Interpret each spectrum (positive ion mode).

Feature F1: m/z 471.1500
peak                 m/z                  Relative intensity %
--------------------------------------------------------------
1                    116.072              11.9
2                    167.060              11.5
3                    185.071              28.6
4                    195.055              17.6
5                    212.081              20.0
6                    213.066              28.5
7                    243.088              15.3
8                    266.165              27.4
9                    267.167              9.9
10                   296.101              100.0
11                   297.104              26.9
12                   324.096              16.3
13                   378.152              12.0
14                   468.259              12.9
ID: Not annotated. Eluted at 4.4 min.

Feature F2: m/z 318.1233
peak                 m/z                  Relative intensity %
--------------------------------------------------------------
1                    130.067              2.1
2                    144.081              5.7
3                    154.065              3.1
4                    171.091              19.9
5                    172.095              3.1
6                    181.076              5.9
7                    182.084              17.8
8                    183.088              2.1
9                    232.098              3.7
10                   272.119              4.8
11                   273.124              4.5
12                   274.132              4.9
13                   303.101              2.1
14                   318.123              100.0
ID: Composition C19H16N3O2+; not identified further. (p = 0.95). Eluted at 3.7 min.
Peak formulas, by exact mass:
m/z 318.123 precursor
m/z 274.132 C18H16N3+ (CO2 lost)
m/z 272.119 C18H14N3+ (CH2O2 lost)
m/z 181.076 C12H9N2+
m/z 171.091 C11H11N2+
m/z 154.065 C11H8N+
m/z 144.081 C10H10N+
m/z 130.067 C9H8N+

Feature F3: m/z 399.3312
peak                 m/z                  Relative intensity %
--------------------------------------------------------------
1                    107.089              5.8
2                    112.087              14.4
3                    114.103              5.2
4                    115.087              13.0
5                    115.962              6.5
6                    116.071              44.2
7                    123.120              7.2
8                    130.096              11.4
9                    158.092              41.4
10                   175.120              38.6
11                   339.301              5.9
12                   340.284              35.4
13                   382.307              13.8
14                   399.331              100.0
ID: C21H43N4O3+; most likely C21H42N4O3 as [M+H]+. No structure assigned. (p = 0.95). Eluted at 6.0 min.
Peak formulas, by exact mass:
m/z 399.331 precursor
m/z 382.307 C21H40N3O3+ (NH3 lost)
m/z 340.284 C20H38NO3+ (CH5N3 lost)
m/z 339.301 C20H39N2O2+ (CH4N2O lost)
m/z 175.120 C6H15N4O2+
m/z 158.092 C6H12N3O2+
m/z 130.096 C5H12N3O+
m/z 116.071 C5H10NO2+
m/z 115.087 C5H11N2O+
m/z 114.103 C5H12N3+
m/z 112.087 C5H10N3+

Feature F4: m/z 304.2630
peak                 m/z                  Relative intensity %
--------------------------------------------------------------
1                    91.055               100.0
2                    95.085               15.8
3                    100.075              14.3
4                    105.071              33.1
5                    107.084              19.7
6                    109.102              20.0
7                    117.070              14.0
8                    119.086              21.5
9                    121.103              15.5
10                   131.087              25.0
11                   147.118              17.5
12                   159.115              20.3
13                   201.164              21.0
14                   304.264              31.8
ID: C20H34NO+; most likely C20H33NO as [M+H]+. No structure assigned. (p = 0.95). Eluted at 7.8 min.
Structure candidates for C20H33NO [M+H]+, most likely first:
NC(=O)CCCCCCCCCCCCCc1ccccc1 (in silico): 0.19
something else: 0.81
Peak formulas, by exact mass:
m/z 304.264 precursor
m/z 201.164 C15H21+
m/z 147.118 C11H15+
m/z 131.087 C10H11+
m/z 121.103 C9H13+
m/z 119.086 C9H11+
m/z 117.070 C9H9+
m/z 109.102 C8H13+
m/z 107.084 C8H11+
m/z 105.071 C8H9+
m/z 100.075 C5H10NO+
m/z 95.085 C7H11+
m/z 91.055 C7H7+

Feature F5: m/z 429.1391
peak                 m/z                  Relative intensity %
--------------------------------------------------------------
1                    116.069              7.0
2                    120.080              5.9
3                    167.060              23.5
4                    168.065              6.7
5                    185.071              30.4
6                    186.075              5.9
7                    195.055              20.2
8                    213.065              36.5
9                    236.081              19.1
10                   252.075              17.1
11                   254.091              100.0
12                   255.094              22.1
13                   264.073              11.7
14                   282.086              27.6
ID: C20H21N4O7+; most likely C20H20N4O7 as [M+H]+. No structure assigned. (p = 0.93). Eluted at 4.2 min.
Structure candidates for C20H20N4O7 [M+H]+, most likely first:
O=C(O)CCC(NC(=O)C(CO)NC(=O)c1cc2c(cn1)[nH]c1ccccc12)C(=O)O (in silico): 0.22
something else: 0.78
Peak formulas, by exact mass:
m/z 282.086 C15H12N3O3+
m/z 254.091 C14H12N3O2+
m/z 252.075 C14H10N3O2+
m/z 236.081 C14H10N3O+
m/z 213.065 C12H9N2O2+
m/z 195.055 C12H7N2O+
m/z 185.071 C11H9N2O+
m/z 167.060 C11H7N2+
m/z 120.080 C8H10N+

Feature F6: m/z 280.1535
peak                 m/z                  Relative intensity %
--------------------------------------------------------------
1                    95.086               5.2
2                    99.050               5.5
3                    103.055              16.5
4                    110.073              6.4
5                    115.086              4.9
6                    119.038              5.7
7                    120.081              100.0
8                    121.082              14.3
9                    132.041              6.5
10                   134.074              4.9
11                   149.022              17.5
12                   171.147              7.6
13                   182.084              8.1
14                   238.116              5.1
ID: Composition C15H22NO4+; not identified further. (p = 0.95). Eluted at 4.5 min.
Peak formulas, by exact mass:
m/z 149.022 C8H5O3+
m/z 120.081 C8H10N+
m/z 103.055 C8H7+
m/z 95.086 C7H11+

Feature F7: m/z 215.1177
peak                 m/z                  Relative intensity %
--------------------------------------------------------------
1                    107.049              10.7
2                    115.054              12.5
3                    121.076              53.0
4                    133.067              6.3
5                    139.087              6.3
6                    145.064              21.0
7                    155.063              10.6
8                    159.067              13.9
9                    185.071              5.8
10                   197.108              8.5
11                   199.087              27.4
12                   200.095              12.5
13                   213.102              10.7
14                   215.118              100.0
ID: C13H15N2O+; most likely C13H14N2O as [M+H]+. No structure assigned. (p = 0.92). Eluted at 3.7 min.
Peak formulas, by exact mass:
m/z 215.118 precursor
m/z 199.087 C12H11N2O+ (CH4 lost)
m/z 197.108 C13H13N2+ (H2O lost)
m/z 185.071 C11H9N2O+ (C2H6 lost)
m/z 145.064 C10H9O+ (C3H6N2 lost)
m/z 139.087 C7H11N2O+ (C6H4 lost)
m/z 121.076 C7H9N2+ (C6H6O lost)
m/z 115.054 C9H7+
m/z 107.049 C7H7O+

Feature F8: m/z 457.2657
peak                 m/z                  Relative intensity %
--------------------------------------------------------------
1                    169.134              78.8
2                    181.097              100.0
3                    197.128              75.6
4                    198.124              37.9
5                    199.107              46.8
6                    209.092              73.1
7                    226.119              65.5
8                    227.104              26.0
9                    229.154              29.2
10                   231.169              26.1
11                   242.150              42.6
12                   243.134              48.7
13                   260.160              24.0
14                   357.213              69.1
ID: C21H37N4O7+; most likely C21H36N4O7 as [M+H]+. No structure assigned. (p = 0.97). Eluted at 3.0 min.
Peak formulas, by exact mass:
m/z 357.213 C16H29N4O5+
m/z 260.160 C11H22N3O4+
m/z 243.134 C11H19N2O4+
m/z 242.150 C11H20N3O3+
m/z 231.169 C11H23N2O3+
m/z 229.154 C11H21N2O3+
m/z 227.104 C10H15N2O4+
m/z 226.119 C10H16N3O3+
m/z 209.092 C10H13N2O3+
m/z 199.107 C9H15N2O3+
m/z 198.124 C9H16N3O2+
m/z 197.128 C10H17N2O2+
m/z 181.097 C9H13N2O2+
m/z 169.134 C9H17N2O+

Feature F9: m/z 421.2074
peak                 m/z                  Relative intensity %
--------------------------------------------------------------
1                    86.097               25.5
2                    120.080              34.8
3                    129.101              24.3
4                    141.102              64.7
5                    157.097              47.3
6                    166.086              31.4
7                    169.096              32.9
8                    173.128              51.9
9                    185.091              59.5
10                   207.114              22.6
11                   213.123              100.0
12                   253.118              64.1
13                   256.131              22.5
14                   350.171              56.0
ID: C20H29N4O6+; most likely C20H28N4O6 as [M+H]+. No structure assigned. (p = 0.98). Eluted at 2.6 min.
Structure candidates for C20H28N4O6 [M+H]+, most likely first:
CC(N)C(=O)N1CCCC1C(=O)NC(CO)C(=O)NC(Cc1ccccc1)C(=O)O (in silico): 0.10
something else: 0.90
Peak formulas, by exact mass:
m/z 350.171 C17H24N3O5+ (C3H5NO lost)
m/z 253.118 C12H17N2O4+
m/z 213.123 C10H17N2O3+
m/z 207.114 C11H15N2O2+
m/z 185.091 C8H13N2O3+
m/z 173.128 C8H17N2O2+
m/z 169.096 C8H13N2O2+
m/z 166.086 C9H12NO2+
m/z 157.097 C7H13N2O2+
m/z 141.102 C7H13N2O+
m/z 129.101 C6H13N2O+
m/z 120.080 C8H10N+
m/z 86.097 C5H12N+

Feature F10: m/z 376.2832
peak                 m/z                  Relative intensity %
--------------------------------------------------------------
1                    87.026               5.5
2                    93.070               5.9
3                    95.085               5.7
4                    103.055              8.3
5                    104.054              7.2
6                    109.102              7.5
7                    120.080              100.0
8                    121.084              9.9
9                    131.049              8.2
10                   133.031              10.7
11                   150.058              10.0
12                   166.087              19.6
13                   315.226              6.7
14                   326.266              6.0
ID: C23H38NO3+; most likely C23H37NO3 as [M+H]+. No structure assigned. (p = 0.92). Eluted at 7.8 min.
Structure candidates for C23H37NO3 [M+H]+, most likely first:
N-Tetradecanoylphenylalanine, CCCCCCCCCCCCCC(=O)NC(Cc1ccccc1)C(=O)O: 0.32
something else: 0.68
Peak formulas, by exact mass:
m/z 326.266 C19H36NO3+ (C4H2 lost)
m/z 166.087 C9H12NO2+
m/z 131.049 C9H7O+
m/z 120.080 C8H10N+
m/z 109.102 C8H13+
m/z 103.055 C8H7+
m/z 95.085 C7H11+
m/z 93.070 C7H9+

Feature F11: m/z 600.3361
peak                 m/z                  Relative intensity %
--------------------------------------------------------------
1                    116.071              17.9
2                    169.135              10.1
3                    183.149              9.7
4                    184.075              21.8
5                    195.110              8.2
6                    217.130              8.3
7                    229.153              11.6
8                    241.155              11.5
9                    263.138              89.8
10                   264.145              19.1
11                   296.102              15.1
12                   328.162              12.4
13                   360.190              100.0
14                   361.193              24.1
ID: C31H46N5O7+; most likely C31H45N5O7 as [M+H]+. No structure assigned. (p = 0.94). Eluted at 4.2 min.
Peak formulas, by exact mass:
m/z 328.162 C13H22N5O5+
m/z 241.155 C12H21N2O3+
m/z 229.153 C11H21N2O3+
m/z 217.130 C8H17N4O3+
m/z 184.075 C12H10NO+
m/z 183.149 C10H19N2O+
m/z 169.135 C9H17N2O+
m/z 116.071 C5H10NO2+

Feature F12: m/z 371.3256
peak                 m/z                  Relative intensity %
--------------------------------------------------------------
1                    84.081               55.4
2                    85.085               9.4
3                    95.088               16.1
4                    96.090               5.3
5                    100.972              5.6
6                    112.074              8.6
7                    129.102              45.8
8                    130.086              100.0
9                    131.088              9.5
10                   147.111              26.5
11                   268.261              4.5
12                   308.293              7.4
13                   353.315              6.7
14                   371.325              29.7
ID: Level 3: C21H42N2O3 | [M+H]+ | CCCCCCCCCCCCCCC(=O)NC(CCCCN)C(=O)O or isomer Chain isomers are possible. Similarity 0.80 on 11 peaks. Eluted at 5.9 min.
Peak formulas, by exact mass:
m/z 371.325 precursor
m/z 353.315 C21H41N2O2+ (H2O lost)
m/z 308.293 C20H38NO+ (CH5NO2 lost)
m/z 268.261 C17H34NO+
m/z 130.086 C6H12NO2+
m/z 129.102 C6H13N2O+
m/z 112.074 C6H10NO+
m/z 84.081 C5H10N+

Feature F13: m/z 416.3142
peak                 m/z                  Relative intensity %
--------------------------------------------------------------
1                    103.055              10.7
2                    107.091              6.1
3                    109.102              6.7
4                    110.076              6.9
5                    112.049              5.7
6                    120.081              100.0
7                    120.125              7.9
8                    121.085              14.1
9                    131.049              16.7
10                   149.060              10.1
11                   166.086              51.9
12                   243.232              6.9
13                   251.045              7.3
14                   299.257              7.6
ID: C26H42NO3+; most likely C26H41NO3 as [M+H]+. No structure assigned. (p = 0.97). Eluted at 8.2 min.
Peak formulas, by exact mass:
m/z 299.257 C18H35O3+
m/z 243.232 C15H31O2+
m/z 166.086 C9H12NO2+
m/z 149.060 C9H9O2+
m/z 131.049 C9H7O+
m/z 120.081 C8H10N+
m/z 109.102 C8H13+
m/z 103.055 C8H7+

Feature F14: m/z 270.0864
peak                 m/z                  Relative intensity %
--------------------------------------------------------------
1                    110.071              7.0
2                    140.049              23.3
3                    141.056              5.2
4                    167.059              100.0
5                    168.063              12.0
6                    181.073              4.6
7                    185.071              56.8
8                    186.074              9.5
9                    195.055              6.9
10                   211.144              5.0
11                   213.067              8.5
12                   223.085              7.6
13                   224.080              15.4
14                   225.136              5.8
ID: C14H12N3O3+; most likely C14H11N3O3 as [M+H]+. No structure assigned. (p = 0.96). Eluted at 4.6 min.
Structure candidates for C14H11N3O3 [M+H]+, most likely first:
O=C(O)CNC(=O)c1cc2c(cn1)[nH]c1ccccc12 (in silico): 0.09
O=C(O)CNC(=O)c1nccc2c1[nH]c1ccccc12 (in silico): 0.08
something else: 0.83
Peak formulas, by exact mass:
m/z 224.080 C13H10N3O+ (CH2O2 lost)
m/z 213.067 C12H9N2O2+ (C2H3NO lost)
m/z 195.055 C12H7N2O+ (C2H5NO2 lost)
m/z 185.071 C11H9N2O+ (C3H3NO2 lost)
m/z 167.059 C11H7N2+
m/z 140.049 C10H6N+

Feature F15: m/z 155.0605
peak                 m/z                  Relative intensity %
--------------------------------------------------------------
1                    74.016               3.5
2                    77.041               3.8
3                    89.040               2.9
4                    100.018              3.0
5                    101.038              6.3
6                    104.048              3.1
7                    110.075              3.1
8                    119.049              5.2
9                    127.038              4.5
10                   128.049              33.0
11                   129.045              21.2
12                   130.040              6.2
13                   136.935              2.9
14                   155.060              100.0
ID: C10H7N2+; most likely C10H6N2 as [M+H]+. No structure assigned. (p = 0.91). Eluted at 4.2 min.
Peak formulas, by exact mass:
m/z 155.060 precursor
m/z 129.045 C8H5N2+ (C2H2 lost)
m/z 128.049 C9H6N+ (HCN lost)
m/z 101.038 C8H5+ (C2H2N2 lost)
m/z 89.040 C7H5+ (C3H2N2 lost)

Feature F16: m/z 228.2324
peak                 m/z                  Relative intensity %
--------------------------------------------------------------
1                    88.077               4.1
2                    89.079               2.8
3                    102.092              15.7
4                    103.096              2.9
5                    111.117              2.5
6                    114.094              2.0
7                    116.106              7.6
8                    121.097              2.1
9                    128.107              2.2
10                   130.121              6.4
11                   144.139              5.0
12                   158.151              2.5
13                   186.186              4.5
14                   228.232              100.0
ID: Composition C14H30NO+; not identified further. (p = 0.92). Eluted at 7.1 min.
Structure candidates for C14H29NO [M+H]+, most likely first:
NN-Dimethyllauramide, CCCCCCCCCCCC(=O)N(C)C: 0.05
N-heptylheptanamide, CCCCCCCNC(=O)CCCCCC: 0.05
Tetradecanamide, CCCCCCCCCCCCCC(N)=O: 0.03
something else: 0.87
Peak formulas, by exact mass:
m/z 228.232 precursor
m/z 186.186 C11H24NO+ (C3H6 lost)
m/z 144.139 C8H18NO+ (C6H12 lost)
m/z 130.121 C7H16NO+ (C7H14 lost)
m/z 128.107 C7H14NO+
m/z 116.106 C6H14NO+
m/z 111.117 C8H15+
m/z 102.092 C5H12NO+
m/z 88.077 C4H10NO+

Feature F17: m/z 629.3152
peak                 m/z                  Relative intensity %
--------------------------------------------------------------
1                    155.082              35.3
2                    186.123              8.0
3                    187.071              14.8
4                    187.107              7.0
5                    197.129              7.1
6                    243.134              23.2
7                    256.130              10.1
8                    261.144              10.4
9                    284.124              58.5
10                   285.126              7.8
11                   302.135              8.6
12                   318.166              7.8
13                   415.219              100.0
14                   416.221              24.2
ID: C27H45N6O11+; most likely C27H44N6O11 as [M+H]+. No structure assigned. (p = 0.94). Eluted at 3.1 min.
Peak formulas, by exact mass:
m/z 302.135 C12H20N3O6+
m/z 284.124 C12H18N3O5+
m/z 256.130 C11H18N3O4+
m/z 197.129 C10H17N2O2+
m/z 187.107 C8H15N2O3+
m/z 186.123 C8H16N3O2+
m/z 155.082 C7H11N2O2+

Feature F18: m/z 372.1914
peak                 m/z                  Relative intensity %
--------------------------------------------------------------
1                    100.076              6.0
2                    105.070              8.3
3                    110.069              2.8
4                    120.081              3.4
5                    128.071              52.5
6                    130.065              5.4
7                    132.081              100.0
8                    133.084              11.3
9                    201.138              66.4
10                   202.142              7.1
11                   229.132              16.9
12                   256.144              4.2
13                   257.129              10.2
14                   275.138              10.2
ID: C20H26N3O4+; most likely C20H25N3O4 as [M+H]+. No structure assigned. Class: Carboxylic acids and derivatives. (p = 0.94). Eluted at 3.3 min.
Peak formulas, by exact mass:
m/z 275.138 C15H19N2O3+ (C5H7NO lost)
m/z 257.129 C15H17N2O2+
m/z 256.144 C15H18N3O+
m/z 229.132 C14H17N2O+
m/z 201.138 C13H17N2+
m/z 132.081 C9H10N+
m/z 130.065 C9H8N+
m/z 128.071 C6H10NO2+
m/z 105.070 C8H9+
m/z 100.076 C5H10NO+

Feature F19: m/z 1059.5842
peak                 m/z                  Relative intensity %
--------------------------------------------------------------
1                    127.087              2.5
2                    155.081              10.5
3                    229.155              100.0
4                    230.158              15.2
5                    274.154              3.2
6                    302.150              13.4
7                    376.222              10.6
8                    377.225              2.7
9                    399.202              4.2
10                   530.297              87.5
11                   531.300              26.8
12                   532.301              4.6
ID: Composition C54H79N10O12+; not identified further. (p = 0.98). Eluted at 3.7 min.
Peak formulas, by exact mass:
m/z 229.155 C11H21N2O3+
m/z 155.081 C7H11N2O2+

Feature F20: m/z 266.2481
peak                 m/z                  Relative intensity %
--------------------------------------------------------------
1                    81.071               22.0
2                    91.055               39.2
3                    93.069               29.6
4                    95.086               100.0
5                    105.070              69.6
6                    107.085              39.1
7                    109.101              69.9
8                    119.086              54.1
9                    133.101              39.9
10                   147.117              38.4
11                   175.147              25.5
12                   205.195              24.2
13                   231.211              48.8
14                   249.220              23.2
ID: Composition C17H32NO+; not identified further. (p = 0.93). Eluted at 7.3 min.
Peak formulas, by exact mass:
m/z 249.220 C17H29O+ (NH3 lost)
m/z 231.211 C17H27+ (H2O + NH3 lost)
m/z 205.195 C15H25+ (C2H7NO lost)
m/z 133.101 C10H13+
m/z 119.086 C9H11+
m/z 109.101 C8H13+
m/z 107.085 C8H11+
m/z 105.070 C8H9+
m/z 95.086 C7H11+
m/z 93.069 C7H9+
m/z 91.055 C7H7+
m/z 81.071 C6H9+

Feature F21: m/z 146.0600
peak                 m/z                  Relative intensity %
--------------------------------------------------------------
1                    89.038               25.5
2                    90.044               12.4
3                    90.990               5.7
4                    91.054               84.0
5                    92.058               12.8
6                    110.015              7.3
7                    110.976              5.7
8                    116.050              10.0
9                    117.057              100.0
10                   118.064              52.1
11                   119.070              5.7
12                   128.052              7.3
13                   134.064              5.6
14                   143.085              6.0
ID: Composition C9H8NO+; not identified further. (p = 1.00). Eluted at 3.4 min.
Peak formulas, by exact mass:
m/z 118.064 C8H8N+ (CO lost)
m/z 116.050 C8H6N+ (CH2O lost)
m/z 91.054 C7H7+ (C2HNO lost)
m/z 89.038 C7H5+ (C2H3NO lost)

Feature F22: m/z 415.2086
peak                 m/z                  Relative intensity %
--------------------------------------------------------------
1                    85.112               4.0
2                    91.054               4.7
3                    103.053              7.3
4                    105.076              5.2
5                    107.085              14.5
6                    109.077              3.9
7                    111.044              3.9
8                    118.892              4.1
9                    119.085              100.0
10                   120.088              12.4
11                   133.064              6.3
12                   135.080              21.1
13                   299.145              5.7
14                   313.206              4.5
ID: [M+Na]+ of C22H32O6; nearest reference CC(=O)OCC(=CC(=O)O)CCC1C(C=O)=CC(O)C2C(C)(C)CCCC12C, or a close isomer. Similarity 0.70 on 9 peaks. Eluted at 5.8 min.
Peak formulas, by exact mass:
m/z 135.080 C9H11O+
m/z 111.044 C6H7O2+
m/z 107.085 C8H11+

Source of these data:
Source given for the study: environmental samples
MS platform: maXis
Preparation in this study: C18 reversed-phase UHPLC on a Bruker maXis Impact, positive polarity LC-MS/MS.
Setting: cave
Material: bacterial isolate
Title: Cave Bacteria Metabolic Profiling
Repository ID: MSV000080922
